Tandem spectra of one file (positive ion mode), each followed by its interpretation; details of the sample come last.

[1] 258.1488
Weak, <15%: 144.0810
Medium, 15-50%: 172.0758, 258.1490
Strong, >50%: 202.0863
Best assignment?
C16H20NO2+; most likely C16H19NO2 as [M+H]+. No structure assigned. Retention 0.2 min.
Fragment ions: 144.0810 C10H10N+; 172.0758 C11H10NO+ loss of C5H10O; 202.0863 C12H12NO2+ loss of C4H8; 258.1490 C16H20NO2+ (precursor)
Structure candidates for C16H19NO2 [M+H]+, most likely first: 4-methoxy-1-methyl-3-(3-methylbut-2-enyl)quinolin-2-one, COc1c(CC=C(C)C)c(=O)n(C)c2ccccc12 (31%); something else (69%)

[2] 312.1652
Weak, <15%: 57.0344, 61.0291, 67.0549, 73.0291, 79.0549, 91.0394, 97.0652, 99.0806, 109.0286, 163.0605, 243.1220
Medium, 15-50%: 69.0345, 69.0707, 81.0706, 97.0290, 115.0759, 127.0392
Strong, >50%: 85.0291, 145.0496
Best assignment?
C12H26NO8+; most likely C12H22O8 as [M+NH4]+. No structure assigned. Retention 0.8 min.
Fragment ions: 57.0344 C3H5O+; 61.0291 C2H5O2+; 67.0549 C5H7+; 69.0345 C4H5O+; 69.0707 C5H9+; 73.0291 C3H5O2+; 79.0549 C6H7+; 81.0706 C6H9+; 85.0291 C4H5O2+; 91.0394 C3H7O3+; 97.0290 C5H5O2+; 97.0652 C6H9O+; 99.0806 C6H11O+; 109.0286 C6H5O2+; 115.0759 C6H11O2+; 127.0392 C6H7O3+; 145.0496 C6H9O4+; 163.0605 C6H11O5+

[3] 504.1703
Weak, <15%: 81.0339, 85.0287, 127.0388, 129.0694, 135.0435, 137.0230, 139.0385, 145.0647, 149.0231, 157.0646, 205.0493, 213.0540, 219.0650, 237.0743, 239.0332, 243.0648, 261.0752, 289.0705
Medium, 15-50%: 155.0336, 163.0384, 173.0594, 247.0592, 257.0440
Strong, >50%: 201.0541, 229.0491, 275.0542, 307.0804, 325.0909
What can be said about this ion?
C21H30NO13+; most likely C21H26O13 as [M+NH4]+. No structure assigned. Retention 0.9 min.
Fragment ions: 81.0339 C5H5O+; 85.0287 C4H5O2+; 127.0388 C6H7O3+; 129.0694 C10H9+; 135.0435 C8H7O2+; 137.0230 C7H5O3+; 139.0385 C7H7O3+; 145.0647 C10H9O+; 149.0231 C8H5O3+; 155.0336 C7H7O4+; 157.0646 C11H9O+; 163.0384 C9H7O3+; 173.0594 C11H9O2+; 201.0541 C12H9O3+; 205.0493 C11H9O4+; 213.0540 C13H9O3+; 219.0650 C12H11O4+; 229.0491 C13H9O4+; 243.0648 C14H11O4+; 247.0592 C13H11O5+; 257.0440 C14H9O5+; 261.0752 C14H13O5+; 275.0542 C14H11O6+; 307.0804 C15H15O7+; 325.0909 C15H17O8+
Structure candidates for C21H26O13 [M+NH4]+, most likely first: COC(=O)C1=COC(OC2OC(CO)C(O)C(O)C2O)C2C1C1OC1C21C=C(C(C)O)C(=O)O1 (45%); something else (55%)

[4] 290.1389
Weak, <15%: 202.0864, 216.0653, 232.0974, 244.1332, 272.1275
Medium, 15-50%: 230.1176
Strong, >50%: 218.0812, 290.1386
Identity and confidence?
C16H20NO4+; most likely C16H19NO4 as [M+H]+. No structure assigned. Retention 1.0 min.
Fragment ions: 202.0864 C12H12NO2+ loss of C4H8O2; 216.0653 C12H10NO3+ loss of C4H10O; 218.0812 C12H12NO3+ loss of C4H8O; 230.1176 C14H16NO2+ loss of C2H4O2; 232.0974 C13H14NO3+ loss of C3H6O; 244.1332 C15H18NO2+ loss of CH2O2; 272.1275 C16H18NO3+ loss of H2O; 290.1386 C16H20NO4+ (precursor)
Structure candidates for C16H19NO4 [M+H]+, most likely first: COc1c2c(nc3c(OC)cccc13)OC(C)(C)C(O)C2 (7%); COc1c(C2OC2C(C)(C)O)c(=O)n(C)c2ccccc12 (in silico) (7%); Balfourodine, COc1cccc2c(=O)c3c(n(C)c12)OC(C(C)(C)O)C3 (4%); something else (82%)

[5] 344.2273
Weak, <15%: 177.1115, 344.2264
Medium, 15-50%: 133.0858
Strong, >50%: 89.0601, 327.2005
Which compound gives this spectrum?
C14H30O8, seen as [M+NH4]+; assigned to heptaethylene glycol, OCCOCCOCCOCCOCCOCCOCCO. Likely class: Organooxygen compounds. Retention 1.0 min.
Fragment ions: 89.0601 C4H9O2+; 133.0858 C6H13O3+; 177.1115 C8H17O4+; 327.2005 C14H31O8+ loss of NH3; 344.2264 C14H34NO8+ (precursor)
Structure candidates for C14H30O8 [M+NH4]+, most likely first: heptaethylene glycol, OCCOCCOCCOCCOCCOCCOCCO (96%); something else (4%)

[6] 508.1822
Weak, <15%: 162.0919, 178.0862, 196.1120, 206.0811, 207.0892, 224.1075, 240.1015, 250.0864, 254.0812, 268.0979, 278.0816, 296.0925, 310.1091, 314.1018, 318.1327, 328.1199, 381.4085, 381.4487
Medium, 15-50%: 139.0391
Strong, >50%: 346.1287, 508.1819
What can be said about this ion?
The ion is C24H30NO11+. Retention 1.0 min.
Fragment ions: 139.0391 C7H7O3+; 162.0919 C10H12NO+; 178.0862 C10H12NO2+; 196.1120 C14H14N+; 206.0811 C11H12NO3+; 207.0892 C11H13NO3+•; 224.1075 C15H14NO+; 240.1015 C15H14NO2+; 250.0864 C16H12NO2+; 254.0812 C15H12NO3+; 268.0979 C16H14NO3+; 278.0816 C17H12NO3+; 296.0925 C17H14NO4+; 310.1091 C18H16NO4+; 314.1018 C17H16NO5+; 318.1327 C17H20NO5+; 328.1199 C18H18NO5+; 346.1287 C18H20NO6+; 508.1819 C24H30NO11+ (precursor)

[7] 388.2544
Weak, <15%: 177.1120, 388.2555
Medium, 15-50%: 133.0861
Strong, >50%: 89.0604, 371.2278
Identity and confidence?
C16H34O9, seen as [M+NH4]+; assigned to Octaethylene glycol, OCCOCCOCCOCCOCCOCCOCCOCCO. Retention 1.1 min.
Fragment ions: 89.0604 C4H9O2+; 133.0861 C6H13O3+; 177.1120 C8H17O4+; 371.2278 C16H35O9+ loss of NH3; 388.2555 C16H38NO9+ (precursor)
Structure candidates for C16H34O9 [M+NH4]+, most likely first: Octaethylene glycol, OCCOCCOCCOCCOCCOCCOCCOCCO (92%); something else (8%)

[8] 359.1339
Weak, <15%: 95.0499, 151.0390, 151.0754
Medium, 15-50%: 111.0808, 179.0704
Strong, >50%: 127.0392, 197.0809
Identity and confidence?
[M+H]+ of sweroside (C16H22O9); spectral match. O=C1OCCC2C1=COC(OC1OC(CO)C(O)C(O)C1O)C2C=C Regioisomers cannot be ruled out by MS2. Retention 1.1 min.
Fragment ions: 95.0499 C6H7O+; 111.0808 C7H11O+; 127.0392 C6H7O3+; 151.0390 C8H7O3+; 151.0754 C9H11O2+; 179.0704 C10H11O3+; 197.0809 C10H13O4+

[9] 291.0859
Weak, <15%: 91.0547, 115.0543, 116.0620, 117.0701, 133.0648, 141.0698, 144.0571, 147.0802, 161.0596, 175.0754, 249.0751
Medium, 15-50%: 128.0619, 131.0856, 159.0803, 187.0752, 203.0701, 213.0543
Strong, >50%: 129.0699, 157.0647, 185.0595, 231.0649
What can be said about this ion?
Level 2: Plumericin | C15H14O6 | [M+H]+ | CC=C1C(=O)OC23C=CC4C(C(=O)OC)=COC(OC12)C43. Retention 1.2 min.
Fragment ions: 91.0547 C7H7+; 115.0543 C9H7+; 117.0701 C9H9+; 128.0619 C10H8+•; 129.0699 C10H9+; 131.0856 C10H11+; 133.0648 C9H9O+; 141.0698 C11H9+; 147.0802 C10H11O+; 157.0647 C11H9O+; 159.0803 C11H11O+; 161.0596 C10H9O2+; 175.0754 C11H11O2+; 185.0595 C12H9O2+; 187.0752 C12H11O2+; 203.0701 C12H11O3+ loss of C3H4O3; 213.0543 C13H9O3+ loss of C2H6O3; 231.0649 C13H11O4+ loss of C2H4O2; 249.0751 C13H13O5+ loss of C2H2O

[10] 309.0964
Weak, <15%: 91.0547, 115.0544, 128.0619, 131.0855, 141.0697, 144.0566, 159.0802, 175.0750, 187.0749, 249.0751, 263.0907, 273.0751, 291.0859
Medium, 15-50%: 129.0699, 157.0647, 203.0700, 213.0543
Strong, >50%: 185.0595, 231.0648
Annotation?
The ion is C15H17O7+. Retention 1.2 min.
Fragment ions: 91.0547 C7H7+; 115.0544 C9H7+; 129.0699 C10H9+; 131.0855 C10H11+; 141.0697 C11H9+; 157.0647 C11H9O+; 159.0802 C11H11O+; 175.0750 C11H11O2+; 185.0595 C12H9O2+; 187.0749 C12H11O2+; 203.0700 C12H11O3+; 213.0543 C13H9O3+ loss of C2H8O4; 231.0648 C13H11O4+ loss of C2H6O3; 249.0751 C13H13O5+ loss of C2H4O2; 263.0907 C14H15O5+ loss of CH2O2; 273.0751 C15H13O5+ loss of 2 H2O; 291.0859 C15H15O6+ loss of H2O

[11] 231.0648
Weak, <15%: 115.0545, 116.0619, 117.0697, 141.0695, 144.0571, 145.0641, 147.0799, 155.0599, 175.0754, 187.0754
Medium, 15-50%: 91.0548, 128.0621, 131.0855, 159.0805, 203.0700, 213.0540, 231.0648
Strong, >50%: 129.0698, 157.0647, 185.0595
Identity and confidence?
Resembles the [M+H-H2O]+ spectrum of Plumericin (CC=C1C(=O)OC23C=CC4C(C(=O)OC)=COC(OC12)C43, m/z 273.0757); the precursor differs by -C2H2O. That gives C13H11O4+. The link is tentative. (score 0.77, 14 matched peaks) May be an in-source fragment of scan 9. Retention 1.2 min.
Fragment ions: 115.0545 C9H7+; 117.0697 C9H9+; 128.0621 C10H8+•; 129.0698 C10H9+; 141.0695 C11H9+ loss of C2H2O4; 145.0641 C10H9O+ loss of C3H2O3; 157.0647 C11H9O+ loss of C2H2O3; 185.0595 C12H9O2+ loss of CH2O2; 187.0754 C12H11O2+ loss of CO2; 203.0700 C12H11O3+ loss of CO; 213.0540 C13H9O3+ loss of H2O; 231.0648 C13H11O4+ (precursor)

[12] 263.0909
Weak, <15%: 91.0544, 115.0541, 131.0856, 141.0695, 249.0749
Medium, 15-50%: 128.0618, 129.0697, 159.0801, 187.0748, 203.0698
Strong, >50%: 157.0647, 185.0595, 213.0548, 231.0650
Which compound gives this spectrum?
The ion is C14H15O5+. Retention 1.2 min.
Fragment ions: 91.0544 C7H7+; 115.0541 C9H7+; 128.0618 C10H8+•; 129.0697 C10H9+; 131.0856 C10H11+; 141.0695 C11H9+; 157.0647 C11H9O+; 159.0801 C11H11O+; 185.0595 C12H9O2+ loss of C2H6O3; 187.0748 C12H11O2+ loss of C2H4O3; 203.0698 C12H11O3+ loss of C2H4O2; 213.0548 C13H9O3+ loss of CH6O2; 231.0650 C13H11O4+ loss of CH4O; 249.0749 C13H13O5+ loss of CH2

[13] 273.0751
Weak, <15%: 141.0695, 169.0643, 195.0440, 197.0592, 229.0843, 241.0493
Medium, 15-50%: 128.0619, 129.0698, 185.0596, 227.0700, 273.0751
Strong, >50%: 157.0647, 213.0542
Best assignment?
The ion is C15H13O5+. Retention 1.2 min.
Fragment ions: 128.0619 C10H8+•; 129.0698 C10H9+; 141.0695 C11H9+; 157.0647 C11H9O+; 169.0643 C12H9O+; 185.0596 C12H9O2+ loss of C3H4O3; 195.0440 C13H7O2+ loss of C2H6O3; 197.0592 C13H9O2+ loss of C2H4O3; 213.0542 C13H9O3+ loss of C2H4O2; 227.0700 C14H11O3+ loss of CH2O2; 241.0493 C14H9O4+ loss of CH4O; 273.0751 C15H13O5+ (precursor)

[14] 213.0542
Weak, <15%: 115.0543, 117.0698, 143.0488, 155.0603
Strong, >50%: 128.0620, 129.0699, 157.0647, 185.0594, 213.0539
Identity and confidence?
The ion is C13H9O3+. Possibly an in-source product of scan 9. Retention 1.2 min.
Fragment ions: 115.0543 C9H7+ loss of C4H2O3; 128.0620 C10H8+•; 129.0699 C10H9+ loss of C3O3; 143.0488 C10H7O+ loss of C3H2O2; 157.0647 C11H9O+ loss of C2O2; 185.0594 C12H9O2+ loss of CO; 213.0539 C13H9O3+ (precursor)

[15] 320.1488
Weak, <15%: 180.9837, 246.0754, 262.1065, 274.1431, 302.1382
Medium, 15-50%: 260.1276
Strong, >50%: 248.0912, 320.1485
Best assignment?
C17H22NO5+; most likely C17H21NO5 as [M+H]+. No structure assigned. Retention 1.3 min.
Fragment ions: 246.0754 C13H12NO4+ loss of C4H10O; 248.0912 C13H14NO4+ loss of C4H8O; 260.1276 C15H18NO3+ loss of C2H4O2; 262.1065 C14H16NO4+ loss of C3H6O; 274.1431 C16H20NO3+ loss of CH2O2; 302.1382 C17H20NO4+ loss of H2O; 320.1485 C17H22NO5+ (precursor)

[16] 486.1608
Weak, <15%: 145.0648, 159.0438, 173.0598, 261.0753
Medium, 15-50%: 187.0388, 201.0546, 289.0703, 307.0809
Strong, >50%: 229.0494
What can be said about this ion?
C21H28NO12+; most likely C21H24O12 as [M+NH4]+. No structure assigned. Retention 1.4 min.
Fragment ions: 145.0648 C10H9O+; 159.0438 C10H7O2+; 173.0598 C11H9O2+; 187.0388 C11H7O3+; 201.0546 C12H9O3+; 229.0494 C13H9O4+; 261.0753 C14H13O5+; 289.0703 C15H13O6+; 307.0809 C15H15O7+
Structure candidates for C21H24O12 [M+NH4]+, most likely first: COC(=O)C1=COC(OC2OC(CO)C(O)C(O)C2O)C2C1C=CC21C=C(C(C)=O)C(=O)O1 (in silico) (17%); O=C(O)CCc1cc(O)c(O)cc1-c1c(O)cc(O)cc1OC1OC(CO)C(O)C(O)C1O (5%); something else (78%)

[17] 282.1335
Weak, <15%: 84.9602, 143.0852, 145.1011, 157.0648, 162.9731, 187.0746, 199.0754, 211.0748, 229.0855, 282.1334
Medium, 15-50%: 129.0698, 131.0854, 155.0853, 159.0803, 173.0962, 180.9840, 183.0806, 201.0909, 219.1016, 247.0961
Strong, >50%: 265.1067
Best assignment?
C14H20NO5+; most likely C14H16O5 as [M+NH4]+. No structure assigned. Retention 1.4 min.
Fragment ions: 129.0698 C10H9+; 131.0854 C10H11+; 143.0852 C11H11+; 145.1011 C11H13+; 155.0853 C12H11+; 157.0648 C11H9O+; 159.0803 C11H11O+; 173.0962 C12H13O+; 183.0806 C13H11O+ loss of CH9NO4; 187.0746 C12H11O2+ loss of C2H9NO3; 199.0754 C13H11O2+ loss of CH9NO3; 201.0909 C13H13O2+ loss of CH7NO3; 211.0748 C14H11O2+ loss of H9NO3; 219.1016 C13H15O3+ loss of CH5NO2; 229.0855 C14H13O3+ loss of 2 H2O + NH3; 247.0961 C14H15O4+ loss of H2O + NH3; 265.1067 C14H17O5+ loss of NH3; 282.1334 C14H20NO5+ (precursor)
Structure candidates for C14H16O5 [M+NH4]+, most likely first: CC12COC(=O)C1(O)C1CC3(CCC=C32)CC(=O)O1 (6%); CC12CC3OC(=O)CC3C3C=C(CCC1O2)C(=O)O3 (4%); CC12CC=C3C(=O)OCC3(CC(=O)O)C13OC3CC2 (4%); something else (86%)

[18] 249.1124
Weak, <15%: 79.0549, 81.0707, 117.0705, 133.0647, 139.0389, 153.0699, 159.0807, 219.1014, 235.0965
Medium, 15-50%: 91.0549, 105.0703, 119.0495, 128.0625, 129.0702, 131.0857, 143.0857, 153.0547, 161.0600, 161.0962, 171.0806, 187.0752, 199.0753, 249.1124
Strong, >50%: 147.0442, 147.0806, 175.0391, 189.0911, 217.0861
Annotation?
The ion is C14H17O4+. Retention 1.5 min.
Fragment ions: 79.0549 C6H7+; 81.0707 C6H9+; 91.0549 C7H7+; 105.0703 C8H9+; 117.0705 C9H9+; 119.0495 C8H7O+; 128.0625 C10H8+•; 129.0702 C10H9+; 131.0857 C10H11+; 133.0647 C9H9O+; 139.0389 C7H7O3+; 143.0857 C11H11+; 147.0442 C9H7O2+; 147.0806 C10H11O+; 153.0547 C8H9O3+ loss of C6H8O; 153.0699 C12H9+ loss of C2H8O4; 159.0807 C11H11O+ loss of C3H6O3; 161.0600 C10H9O2+ loss of C4H8O2; 161.0962 C11H13O+ loss of C3H4O3; 171.0806 C12H11O+ loss of C2H6O3; 175.0391 C10H7O3+ loss of C4H10O; 187.0752 C12H11O2+ loss of C2H6O2; 189.0911 C12H13O2+ loss of C2H4O2; 199.0753 C13H11O2+ loss of CH6O2; 217.0861 C13H13O3+ loss of CH4O; 219.1014 C13H15O3+ loss of CH2O; 235.0965 C13H15O4+ loss of CH2; 249.1124 C14H17O4+ (precursor)

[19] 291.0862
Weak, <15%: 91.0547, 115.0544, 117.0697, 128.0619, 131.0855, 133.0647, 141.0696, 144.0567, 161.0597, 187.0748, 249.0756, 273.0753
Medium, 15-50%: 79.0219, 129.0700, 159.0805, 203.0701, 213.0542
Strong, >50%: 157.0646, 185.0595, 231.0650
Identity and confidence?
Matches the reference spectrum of Plumericin. Formula C15H14O6, ion [M+H]+, structure C12OC=C(C(=O)OC)C3C=CC4(OC(=O)C(=CC)C4O1)C23. Retention 1.6 min.
Fragment ions: 91.0547 C7H7+; 115.0544 C9H7+; 117.0697 C9H9+; 128.0619 C10H8+•; 129.0700 C10H9+; 131.0855 C10H11+; 133.0647 C9H9O+; 141.0696 C11H9+; 157.0646 C11H9O+; 159.0805 C11H11O+; 161.0597 C10H9O2+; 185.0595 C12H9O2+; 187.0748 C12H11O2+; 203.0701 C12H11O3+ loss of C3H4O3; 213.0542 C13H9O3+ loss of C2H6O3; 231.0650 C13H11O4+ loss of C2H4O2; 249.0756 C13H13O5+ loss of C2H2O; 273.0753 C15H13O5+ loss of H2O

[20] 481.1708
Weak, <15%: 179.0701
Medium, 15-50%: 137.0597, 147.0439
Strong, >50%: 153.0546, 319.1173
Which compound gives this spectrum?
C23H29O11+; most likely C23H28O11 as [M+H]+. No structure assigned. Retention 1.6 min.
Fragment ions: 137.0597 C8H9O2+; 147.0439 C9H7O2+; 153.0546 C8H9O3+; 179.0701 C10H11O3+; 319.1173 C17H19O6+

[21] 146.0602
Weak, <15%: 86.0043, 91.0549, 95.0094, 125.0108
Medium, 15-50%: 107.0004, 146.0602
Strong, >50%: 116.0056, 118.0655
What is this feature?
The ion is C9H8NO+. Retention 1.6 min.
Fragment ions: 91.0549 C7H7+ loss of C2HNO; 118.0655 C8H8N+ loss of CO; 146.0602 C9H8NO+ (precursor)

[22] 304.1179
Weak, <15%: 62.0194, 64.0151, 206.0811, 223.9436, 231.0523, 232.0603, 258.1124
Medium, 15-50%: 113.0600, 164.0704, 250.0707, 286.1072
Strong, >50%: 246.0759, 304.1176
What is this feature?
C16H18NO5+; most likely C16H17NO5 as [M+H]+. No structure assigned. Retention 1.8 min.
Fragment ions: 113.0600 C6H9O2+; 164.0704 C9H10NO2+; 206.0811 C11H12NO3+ loss of C5H6O2; 231.0523 C12H9NO4+•; 232.0603 C12H10NO4+ loss of C4H8O; 246.0759 C13H12NO4+ loss of C3H6O; 250.0707 C12H12NO5+ loss of C4H6; 258.1124 C15H16NO3+ loss of CH2O2; 286.1072 C16H16NO4+ loss of H2O; 304.1176 C16H18NO5+ (precursor)
Structure candidates for C16H17NO5 [M+H]+, most likely first: COc1cccc2c3c(c(=O)n(C)c12)C(=O)C(O)C(C)(C)O3 (in silico) (7%); COc1cccc2c(=O)c3c(n(C)c12)OC(C(C)(C)O)C3=O (in silico) (7%); something else (86%)

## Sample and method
Source: Plumeria rubra
Instrument: Q Exactive
Preparation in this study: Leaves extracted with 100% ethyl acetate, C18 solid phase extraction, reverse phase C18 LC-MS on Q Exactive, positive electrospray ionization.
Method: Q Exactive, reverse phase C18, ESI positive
Extract: ethyl acetate (100%)
Material: leaves
Project: sdiv ecometabolomics toydataset
Tags: ecometabolomics
